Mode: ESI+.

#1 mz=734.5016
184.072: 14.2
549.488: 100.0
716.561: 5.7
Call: [M+H]+ of C38H72NO10P. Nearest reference: PS 32:1; the fit is partial. Class: phosphatidylserine. tR 5.5 min.
Annotated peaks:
549.488: C35H65O4+
184.072: C9H12O4+•

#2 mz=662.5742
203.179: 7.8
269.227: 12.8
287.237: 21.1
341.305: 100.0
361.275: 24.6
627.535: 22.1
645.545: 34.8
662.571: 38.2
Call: DG 18:0_20:4, C41H72O5, [M+NH4]+; diacylglycerol by its class-specific fragments. tR 8.0 min.
Annotated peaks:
662.571: precursor
645.545: C41H73O5+ (NH3 lost)
627.535: C41H71O4+ (H2O + NH3 lost)
361.275: C23H37O3+
341.305: C21H41O3+
287.237: C20H31O+
269.227: C20H29+
203.179: C15H23+

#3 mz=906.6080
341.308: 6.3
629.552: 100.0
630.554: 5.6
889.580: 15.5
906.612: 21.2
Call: PI 38:3, C47H85O13P, [M+NH4]+; phosphatidylinositol by its class-specific fragments. tR 6.4 min.
Annotated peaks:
906.612: precursor
889.580: C47H86O13P+ (NH3 lost)
629.552: C41H73O4+

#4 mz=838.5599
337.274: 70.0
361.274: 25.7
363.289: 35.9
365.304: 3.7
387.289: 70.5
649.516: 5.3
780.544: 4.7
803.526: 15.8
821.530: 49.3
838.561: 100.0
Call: Ion formula C46H81NO10P+; adduct and structure open. Likely class: Glycerophospholipids. tR 5.0 min.
Annotated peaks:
838.561: precursor
821.530: C46H78O10P+ (NH3 lost)
803.526: C46H76O9P+ (H2O + NH3 lost)
387.289: C25H39O3+
365.304: C23H41O3+
363.289: C23H39O3+
361.274: C23H37O3+
337.274: C21H37O3+

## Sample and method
Species: Mus musculus
Genotype: RAGE knockout
Method: QTOF positive mode
Material: macrophages
Data set: Metabolomics Workbench ST000684 - GNPS - Effect of fatty acids on macrophage (wild type versus knockout) lipid levels
Keywords: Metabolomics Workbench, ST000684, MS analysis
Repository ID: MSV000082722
